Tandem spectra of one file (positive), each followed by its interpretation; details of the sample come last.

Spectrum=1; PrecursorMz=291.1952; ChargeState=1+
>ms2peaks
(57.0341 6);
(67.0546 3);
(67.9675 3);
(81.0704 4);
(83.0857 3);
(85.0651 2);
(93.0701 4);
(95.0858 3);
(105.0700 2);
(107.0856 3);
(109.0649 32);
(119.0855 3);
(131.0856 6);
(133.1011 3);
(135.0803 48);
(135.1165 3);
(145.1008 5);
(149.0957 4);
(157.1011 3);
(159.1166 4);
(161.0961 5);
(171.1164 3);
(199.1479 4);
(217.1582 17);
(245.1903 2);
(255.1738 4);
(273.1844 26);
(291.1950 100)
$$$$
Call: Composition C18H27O3+; not identified further. RT 12.9 min.
Peaks:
- m/z 57.0341 C3H5O+
- m/z 67.0546 C5H7+
- m/z 81.0704 C6H9+
- m/z 83.0857 C6H11+
- m/z 85.0651 C5H9O+
- m/z 93.0701 C7H9+ (loss of C11H18O3)
- m/z 95.0858 C7H11+ (loss of C11H16O3)
- m/z 105.0700 C8H9+ (loss of C10H18O3)
- m/z 107.0856 C8H11+ (loss of C10H16O3)
- m/z 109.0649 C7H9O+ (loss of C11H18O2)
- m/z 119.0855 C9H11+ (loss of C9H16O3)
- m/z 131.0856 C10H11+ (loss of C8H16O3)
- m/z 133.1011 C10H13+ (loss of C8H14O3)
- m/z 135.0803 C9H11O+ (loss of C9H16O2)
- m/z 135.1165 C10H15+ (loss of C8H12O3)
- m/z 145.1008 C11H13+ (loss of C7H14O3)
- m/z 149.0957 C10H13O+ (loss of C8H14O2)
- m/z 157.1011 C12H13+ (loss of C6H14O3)
- m/z 159.1166 C12H15+ (loss of C6H12O3)
- m/z 161.0961 C11H13O+ (loss of C7H14O2)
- m/z 171.1164 C13H15+ (loss of C5H12O3)
- m/z 199.1479 C15H19+ (loss of C3H8O3)
- m/z 217.1582 C15H21O+ (loss of C3H6O2)
- m/z 245.1903 C17H25O+ (loss of CH2O2)
- m/z 255.1738 C18H23O+ (loss of 2 H2O)
- m/z 273.1844 C18H25O2+ (loss of H2O)
- m/z 291.1950 C18H27O3+ precursor

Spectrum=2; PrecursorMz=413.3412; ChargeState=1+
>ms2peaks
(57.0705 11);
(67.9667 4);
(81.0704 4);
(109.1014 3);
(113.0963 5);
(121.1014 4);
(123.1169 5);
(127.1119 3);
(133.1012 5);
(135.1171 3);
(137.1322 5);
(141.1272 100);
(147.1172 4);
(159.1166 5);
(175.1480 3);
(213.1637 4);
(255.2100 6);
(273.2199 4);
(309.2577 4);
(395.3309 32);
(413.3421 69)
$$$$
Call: Composition C28H45O2+; not identified further. Class: Steroids and steroid derivatives. RT 12.9 min.
Peaks:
- m/z 57.0705 C4H9+
- m/z 113.0963 C7H13O+
- m/z 123.1169 C9H15+
- m/z 133.1012 C10H13+
- m/z 137.1322 C10H17+
- m/z 141.1272 C9H17O+
- m/z 159.1166 C12H15+
- m/z 213.1637 C16H21+
- m/z 255.2100 C19H27+ (loss of C9H18O2)
- m/z 395.3309 C28H43O+ (loss of H2O)
- m/z 413.3421 C28H45O2+ precursor

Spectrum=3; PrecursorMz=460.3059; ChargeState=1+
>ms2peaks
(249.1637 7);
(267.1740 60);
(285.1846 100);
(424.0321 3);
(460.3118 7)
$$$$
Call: C27H42NO5+; most likely C27H38O5 as [M+NH4]+. No structure assigned. Class: Steroids and steroid derivatives. RT 13.1 min.
Peaks:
- m/z 249.1637 C19H21+
- m/z 267.1740 C19H23O+ (loss of C8H19NO4)
- m/z 285.1846 C19H25O2+ (loss of C8H17NO3)

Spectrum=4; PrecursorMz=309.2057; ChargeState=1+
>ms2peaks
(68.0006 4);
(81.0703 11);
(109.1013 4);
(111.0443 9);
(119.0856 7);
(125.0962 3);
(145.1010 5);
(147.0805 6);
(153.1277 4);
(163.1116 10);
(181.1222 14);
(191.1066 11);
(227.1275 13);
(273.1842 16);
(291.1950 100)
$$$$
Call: Composition C18H29O4+; not identified further. RT 13.2 min.
Peaks:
- m/z 81.0703 C6H9+
- m/z 109.1013 C8H13+
- m/z 111.0443 C6H7O2+ (loss of C12H22O2)
- m/z 119.0856 C9H11+ (loss of C9H18O4)
- m/z 145.1010 C11H13+ (loss of C7H16O4)
- m/z 147.0805 C10H11O+ (loss of C8H18O3)
- m/z 163.1116 C11H15O+ (loss of C7H14O3)
- m/z 181.1222 C11H17O2+ (loss of C7H12O2)
- m/z 191.1066 C12H15O2+ (loss of C6H14O2)
- m/z 227.1275 C12H19O4+ (loss of C6H10)
- m/z 273.1842 C18H25O2+ (loss of 2 H2O)
- m/z 291.1950 C18H27O3+ (loss of H2O)

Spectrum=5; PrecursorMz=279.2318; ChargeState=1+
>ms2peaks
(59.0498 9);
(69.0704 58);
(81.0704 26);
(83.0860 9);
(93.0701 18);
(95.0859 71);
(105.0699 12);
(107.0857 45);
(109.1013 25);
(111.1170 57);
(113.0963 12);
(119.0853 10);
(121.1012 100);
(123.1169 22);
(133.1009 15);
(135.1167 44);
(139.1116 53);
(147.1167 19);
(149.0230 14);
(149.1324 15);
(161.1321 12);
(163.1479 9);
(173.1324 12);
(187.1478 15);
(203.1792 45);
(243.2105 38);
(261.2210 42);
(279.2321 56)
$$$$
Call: Composition C18H31O2+; not identified further. RT 12.9 min.
Peaks:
- m/z 59.0498 C3H7O+
- m/z 69.0704 C5H9+
- m/z 81.0704 C6H9+ (loss of C12H22O2)
- m/z 83.0860 C6H11+ (loss of C12H20O2)
- m/z 93.0701 C7H9+ (loss of C11H22O2)
- m/z 95.0859 C7H11+ (loss of C11H20O2)
- m/z 105.0699 C8H9+ (loss of C10H22O2)
- m/z 107.0857 C8H11+ (loss of C10H20O2)
- m/z 109.1013 C8H13+ (loss of C10H18O2)
- m/z 111.1170 C8H15+ (loss of C10H16O2)
- m/z 113.0963 C7H13O+ (loss of C11H18O)
- m/z 119.0853 C9H11+ (loss of C9H20O2)
- m/z 123.1169 C9H15+ (loss of C9H16O2)
- m/z 133.1009 C10H13+ (loss of C8H18O2)
- m/z 135.1167 C10H15+ (loss of C8H16O2)
- m/z 139.1116 C9H15O+ (loss of C9H16O)
- m/z 147.1167 C11H15+ (loss of C7H16O2)
- m/z 149.1324 C11H17+ (loss of C7H14O2)
- m/z 161.1321 C12H17+ (loss of C6H14O2)
- m/z 163.1479 C12H19+ (loss of C6H12O2)
- m/z 203.1792 C15H23+ (loss of C3H8O2)
- m/z 243.2105 C18H27+ (loss of 2 H2O)
- m/z 261.2210 C18H29O+ (loss of H2O)
- m/z 279.2321 C18H31O2+ precursor

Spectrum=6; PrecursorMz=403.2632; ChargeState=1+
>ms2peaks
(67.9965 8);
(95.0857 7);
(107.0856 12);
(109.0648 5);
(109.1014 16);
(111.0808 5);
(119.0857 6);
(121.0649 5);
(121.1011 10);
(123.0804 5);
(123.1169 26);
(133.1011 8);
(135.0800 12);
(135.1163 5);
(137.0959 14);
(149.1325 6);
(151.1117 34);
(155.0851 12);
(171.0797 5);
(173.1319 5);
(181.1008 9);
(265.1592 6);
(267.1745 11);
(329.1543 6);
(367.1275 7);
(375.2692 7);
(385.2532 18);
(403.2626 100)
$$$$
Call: Level 4: C28H35O2+. RT 13.2 min.
Peaks:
- m/z 95.0857 C7H11+
- m/z 107.0856 C8H11+
- m/z 109.0648 C7H9O+
- m/z 109.1014 C8H13+
- m/z 111.0808 C7H11O+
- m/z 119.0857 C9H11+
- m/z 121.0649 C8H9O+
- m/z 123.0804 C8H11O+
- m/z 123.1169 C9H15+
- m/z 133.1011 C10H13+
- m/z 135.0800 C9H11O+
- m/z 135.1163 C10H15+
- m/z 137.0959 C9H13O+
- m/z 149.1325 C11H17+
- m/z 151.1117 C10H15O+
- m/z 155.0851 C12H11+
- m/z 171.0797 C12H11O+
- m/z 173.1319 C13H17+
- m/z 181.1008 C14H13+
- m/z 265.1592 C19H21O+ (loss of C9H14O)
- m/z 267.1745 C19H23O+ (loss of C9H12O)
- m/z 375.2692 C27H35O+ (loss of CO)
- m/z 385.2532 C28H33O+ (loss of H2O)
- m/z 403.2626 C28H35O2+ precursor

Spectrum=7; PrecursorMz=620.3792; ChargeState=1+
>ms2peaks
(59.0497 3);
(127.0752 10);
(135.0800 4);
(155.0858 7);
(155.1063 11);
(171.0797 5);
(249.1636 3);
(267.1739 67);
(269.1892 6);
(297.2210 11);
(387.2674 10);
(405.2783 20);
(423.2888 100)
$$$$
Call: C34H54NO9+; most likely C34H50O9 as [M+NH4]+. No structure assigned. RT 13.1 min.
Peaks:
- m/z 127.0752 C7H11O2+
- m/z 155.0858 C12H11+
- m/z 155.1063 C9H15O2+
- m/z 171.0797 C12H11O+
- m/z 267.1739 C19H23O+
- m/z 269.1892 C19H25O+
- m/z 297.2210 C21H29O+
- m/z 423.2888 C28H39O3+ (loss of C6H15NO6)

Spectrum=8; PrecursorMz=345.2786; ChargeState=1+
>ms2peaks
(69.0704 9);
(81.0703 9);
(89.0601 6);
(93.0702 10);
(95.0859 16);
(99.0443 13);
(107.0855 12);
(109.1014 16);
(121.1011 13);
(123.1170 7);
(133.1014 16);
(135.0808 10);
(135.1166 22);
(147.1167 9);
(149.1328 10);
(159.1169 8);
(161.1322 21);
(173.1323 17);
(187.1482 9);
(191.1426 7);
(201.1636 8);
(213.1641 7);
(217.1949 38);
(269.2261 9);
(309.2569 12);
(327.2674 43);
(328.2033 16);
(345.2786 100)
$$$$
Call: Composition C23H37O2+; not identified further. RT 13.3 min.
Peaks:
- m/z 69.0704 C5H9+
- m/z 81.0703 C6H9+
- m/z 93.0702 C7H9+
- m/z 95.0859 C7H11+
- m/z 99.0443 C5H7O2+
- m/z 107.0855 C8H11+
- m/z 109.1014 C8H13+
- m/z 123.1170 C9H15+
- m/z 133.1014 C10H13+
- m/z 135.0808 C9H11O+
- m/z 135.1166 C10H15+
- m/z 147.1167 C11H15+ (loss of C12H22O2)
- m/z 149.1328 C11H17+ (loss of C12H20O2)
- m/z 159.1169 C12H15+ (loss of C11H22O2)
- m/z 161.1322 C12H17+ (loss of C11H20O2)
- m/z 173.1323 C13H17+ (loss of C10H20O2)
- m/z 187.1482 C14H19+ (loss of C9H18O2)
- m/z 191.1426 C13H19O+ (loss of C10H18O)
- m/z 201.1636 C15H21+ (loss of C8H16O2)
- m/z 213.1641 C16H21+ (loss of C7H16O2)
- m/z 217.1949 C16H25+ (loss of C7H12O2)
- m/z 269.2261 C20H29+ (loss of C3H8O2)
- m/z 309.2569 C23H33+ (loss of 2 H2O)
- m/z 327.2674 C23H35O+ (loss of H2O)
- m/z 345.2786 C23H37O2+ precursor

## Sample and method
Sample origin: Solanum capsicoides
Instrument: Q Exactive Plus
Preparation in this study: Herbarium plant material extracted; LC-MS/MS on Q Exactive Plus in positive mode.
Material: herbarium plant specimen
Method: positive mode, Q Exactive Plus
Project: RFA Herbarium Solanum samples 2018
